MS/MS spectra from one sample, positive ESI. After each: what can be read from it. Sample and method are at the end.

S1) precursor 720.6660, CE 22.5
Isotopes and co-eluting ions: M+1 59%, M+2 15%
88.037 : 2 | 111.118 : 2 | 123.117 : 3 | 135.117 : 4 <C10H15+> | 147.117 : 4 | 161.133 : 8 <C12H17+> | 175.148 : 3 | 233.226 : 3 | 257.230 : 3 | 369.352 : 100 <C27H45+>
Assignment: Fragments are those of a cholesteryl ester. Mass fits CE 22:3, C49H82O2, as [M+NH4]+. Elutes at 890 s.

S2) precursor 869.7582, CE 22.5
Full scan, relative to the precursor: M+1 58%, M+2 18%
250.837 : 1 | 542.353 : 1 | 565.508 : 1 | 573.479 : 1 | 577.516 : 1 | 587.501 : 2 | 591.537 : 2 <C38H71O4+> | 599.499 : 2 <C37H68NaO4+> | 613.518 : 2 <C38H70NaO4+> | 869.757 : 100 <C54H102NaO6+ precursor>
Assignment: Best ion formula, uncertain: C54H102NaO6+. Elutes at 889 s.

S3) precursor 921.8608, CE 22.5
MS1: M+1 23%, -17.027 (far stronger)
88.112 : 92 <C5H14N+> | 592.538 : 22 | 593.540 : 33 | 594.541 : 21 | 606.546 : 26 <C38H72NO4+> | 608.552 : 24 | 619.561 : 25 <C35H75N2O6+> | 620.564 : 97 <C39H74NO4+> | 621.573 : 100 | 622.574 : 88 <C39H76NO4+>
Assignment: Ion formula C57H113N2O6+; adduct and structure open. Another ion of the same compound would help confirm this. Elutes at 902 s.

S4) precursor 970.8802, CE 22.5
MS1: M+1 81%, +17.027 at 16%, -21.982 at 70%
81.070 : 9 <C6H9+> | 88.029 : 9 | 95.085 : 11 <C7H11+> | 591.536 : 11 <C38H71O4+> | 603.532 : 20 <C39H71O4+> | 617.555 : 16 | 643.562 : 20 | 645.583 : 11 <C42H77O4+> | 657.579 : 11 <C43H77O4+> | 671.596 : 100 <C44H79O4+>
Assignment: [M+NH4]+ of TG 59:4, C62H112O6 (rule-based lipid annotation). Elutes at 904 s.

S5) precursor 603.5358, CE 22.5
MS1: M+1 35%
81.070 : 5 <C6H9+> | 83.085 : 11 <C6H11+> | 95.085 : 17 <C7H11+> | 97.101 : 8 <C7H13+> | 121.101 : 7 <C9H13+> | 123.117 : 5 <C9H15+> | 135.117 : 7 <C10H15+> | 265.254 : 15 <C18H33O+> | 297.242 : 5 <C18H33O3+> | 603.534 : 100 <C39H71O4+ precursor>
Assignment: Ion C39H71O4+, likely [M+H-H2O]+ of C39H72O5; structure open. Class: Glycerolipids. Elutes at 896 s.

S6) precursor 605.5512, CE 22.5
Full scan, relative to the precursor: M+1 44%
57.070 : 3 <C4H9+> | 71.086 : 4 <C5H11+> | 81.070 : 6 <C6H9+> | 83.086 : 4 <C6H11+> | 85.101 : 4 <C6H13+> | 95.086 : 4 <C7H11+> | 97.101 : 3 <C7H13+> | 109.101 : 5 <C8H13+> | 111.117 : 4 <C8H15+> | 605.550 : 100 <C39H73O4+ precursor>
Assignment: Ion C39H73O4+, likely [M+H-H2O]+ of C39H74O5; structure open. Elutes at 893 s.

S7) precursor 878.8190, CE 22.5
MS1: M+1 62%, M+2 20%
81.070 : 6 <C6H9+> | 83.086 : 6 <C6H11+> | 95.086 : 9 <C7H11+> | 109.101 : 7 <C8H13+> | 239.237 : 8 <C16H31O+> | 265.252 : 6 <C18H33O+> | 551.504 : 13 <C35H67O4+> | 577.519 : 100 <C37H69O4+> | 579.535 : 98 <C37H71O4+> | 605.551 : 93 <C39H73O4+>
Assignment: Lipid: TG 52:1 (C55H104O6, [M+NH4]+). Elutes at 894 s.

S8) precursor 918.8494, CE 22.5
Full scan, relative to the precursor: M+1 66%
95.086 : 9 <C7H11+> | 97.101 : 7 <C7H13+> | 577.519 : 25 <C37H69O4+> | 591.535 : 37 <C38H71O4+> | 603.535 : 20 <C39H71O4+> | 605.551 : 47 <C39H73O4+> | 617.550 : 33 <C40H73O4+> | 619.566 : 100 <C40H75O4+> | 631.566 : 13 <C41H75O4+> | 645.582 : 33 <C42H77O4+>
Assignment: Lipid: TG 55:2 (C58H108O6, [M+NH4]+). Only the total of carbons and double bonds is known. Elutes at 903 s.

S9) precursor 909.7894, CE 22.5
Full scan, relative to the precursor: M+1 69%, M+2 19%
74.097 : 2 | 101.082 : 2 | 101.089 : 4 | 603.539 : 2 | 605.550 : 4 | 607.557 : 2 | 608.561 : 1 | 625.515 : 4 <C39H70NaO4+> | 627.533 : 8 | 909.788 : 100 <C57H106NaO6+ precursor>
Assignment: Best ion formula, uncertain: C57H106NaO6+. Elutes at 898 s.

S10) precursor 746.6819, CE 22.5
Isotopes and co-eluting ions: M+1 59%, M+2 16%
81.070 : 4 | 135.117 : 4 | 147.117 : 6 <C11H15+> | 161.133 : 6 <C12H17+> | 243.210 : 6 <C18H27+> | 257.226 : 4 <C19H29+> | 345.283 : 4 | 369.352 : 100 <C27H45+> | 369.394 : 4 | 577.080 : 4
Assignment: CE 24:4, C51H84O2, [M+NH4]+; cholesteryl ester by its class-specific fragments. Elutes at 891 s.

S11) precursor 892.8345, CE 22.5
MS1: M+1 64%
95.086 : 12 <C7H11+> | 97.101 : 8 <C7H13+> | 109.101 : 9 <C8H13+> | 565.519 : 13 <C36H69O4+> | 577.519 : 45 <C37H69O4+> | 579.535 : 30 <C37H71O4+> | 591.535 : 86 <C38H71O4+> | 593.550 : 100 <C38H73O4+> | 605.550 : 55 <C39H73O4+> | 619.566 : 64 <C40H75O4+>
Assignment: [M+NH4]+ of TG 53:1, C56H106O6 (rule-based lipid annotation). Elutes at 903 s.

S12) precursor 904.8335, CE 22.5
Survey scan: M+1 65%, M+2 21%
81.069 : 3 | 83.084 : 4 | 95.084 : 5 | 97.100 : 4 | 109.100 : 4 | 265.253 : 7 <C18H33O+> | 577.519 : 30 <C37H69O4+> | 603.535 : 38 <C39H71O4+> | 605.551 : 100 <C39H73O4+> | 631.566 : 20 <C41H75O4+>
Assignment: triacylglycerol; TG 54:2; C57H106O6; [M+NH4]+. Elutes at 895 s.

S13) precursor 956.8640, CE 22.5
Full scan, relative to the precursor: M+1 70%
95.086 : 16 <C7H11+> | 577.518 : 53 <C37H69O4+> | 603.535 : 18 <C39H71O4+> | 605.551 : 44 <C39H73O4+> | 629.551 : 32 <C41H73O4+> | 631.568 : 33 <C41H75O4+> | 655.567 : 39 <C43H75O4+> | 657.581 : 100 <C43H77O4+> | 659.598 : 16 <C43H79O4+> | 683.596 : 47 <C45H79O4+>
Assignment: Level 3: TG 58:4 | C61H110O6 | [M+NH4]+. Elutes at 901 s.

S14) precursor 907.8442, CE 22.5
100.858 : 12 | 100.865 : 23 | 579.534 : 22 <C37H71O4+> | 601.518 : 30 <C34H69N2O6+> | 604.539 : 24 | 605.547 : 40 | 606.551 : 66 | 607.556 : 100 | 608.563 : 46 <C38H74NO4+> | 623.503 : 22
Assignment: Ion formula C56H111N2O6+; adduct and structure open. Another ion of the same compound would help confirm this. Elutes at 889 s.

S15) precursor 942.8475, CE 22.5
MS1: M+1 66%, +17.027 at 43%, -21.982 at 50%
95.086 : 12 <C7H11+> | 265.251 : 12 | 591.534 : 34 <C38H71O4+> | 605.549 : 87 <C39H73O4+> | 615.534 : 13 <C40H71O4+> | 619.565 : 40 <C40H75O4+> | 629.539 : 11 <C40H71NO4+•> | 641.548 : 64 <C42H73O4+> | 643.565 : 100 <C42H75O4+> | 669.581 : 18 <C44H77O4+>
Assignment: [M+NH4]+ of TG 57:4, C60H108O6 (rule-based lipid annotation). Elutes at 894 s.

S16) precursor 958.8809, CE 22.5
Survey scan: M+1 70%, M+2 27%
81.070 : 4 <C6H9+> | 83.086 : 4 | 95.086 : 6 <C7H11+> | 109.101 : 4 | 265.253 : 8 <C18H33O+> | 575.504 : 11 <C37H67O4+> | 603.535 : 45 <C39H71O4+> | 631.566 : 44 <C41H75O4+> | 659.597 : 100 <C43H79O4+> | 687.630 : 9 <C45H83O4+>
Assignment: [M+NH4]+ of TG 58:3, C61H112O6 (rule-based lipid annotation). Elutes at 909 s.

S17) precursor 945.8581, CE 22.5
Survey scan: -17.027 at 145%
88.112 : 100 <C5H14N+> | 157.910 : 42 | 315.914 : 44 | 550.482 : 43 <C34H64NO4+>
Assignment: Ion formula C59H113N2O6+; adduct and structure open. Another ion of the same compound would help confirm this. Elutes at 894 s.

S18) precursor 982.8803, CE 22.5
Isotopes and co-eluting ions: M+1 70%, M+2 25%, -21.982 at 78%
83.086 : 8 <C6H11+> | 95.086 : 9 <C7H11+> | 97.101 : 5 <C7H13+> | 109.102 : 5 <C8H13+> | 265.253 : 12 <C18H33O+> | 339.289 : 8 <C21H39O3+> | 345.315 : 11 <C24H41O+> | 603.535 : 48 <C39H71O4+> | 655.563 : 5 <C43H75O4+> | 683.598 : 100 <C45H79O4+>
Assignment: [M+NH4]+ of TG 60:5, C63H112O6 (rule-based lipid annotation). Elutes at 897 s.

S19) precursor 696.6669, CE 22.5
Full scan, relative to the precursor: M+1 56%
71.086 : 3 | 135.117 : 5 <C10H15+> | 147.117 : 8 <C11H15+> | 149.133 : 3 | 161.133 : 10 <C12H17+> | 175.148 : 3 | 189.165 : 4 | 203.179 : 3 | 243.210 : 3 | 369.352 : 100 <C27H45+>
Assignment: [M+NH4]+ of CE 20:1, C47H82O2 (rule-based lipid annotation). Elutes at 907 s.

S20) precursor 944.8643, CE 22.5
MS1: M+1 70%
95.086 : 9 <C7H11+> | 265.253 : 9 <C18H33O+> | 589.523 : 7 | 591.535 : 6 <C38H71O4+> | 603.535 : 36 <C39H71O4+> | 617.551 : 45 <C40H73O4+> | 631.566 : 41 <C41H75O4+> | 645.582 : 100 <C42H77O4+> | 659.598 : 10 <C43H79O4+> | 673.614 : 7 <C44H81O4+>
Assignment: [M+NH4]+ of TG 57:3, C60H110O6 (rule-based lipid annotation). Elutes at 902 s.

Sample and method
Organism or sample type: Homo sapiens
Mass spectrometer: Thermo Q Exactive Orbitrap
Sample metadata: material: HepG2 cells; method: Reversed phase; Acquity CSH C18 (100 x 2.1mm, 1.7um); strain: HepG2; treatment: untreated control; time: 24 h
Title: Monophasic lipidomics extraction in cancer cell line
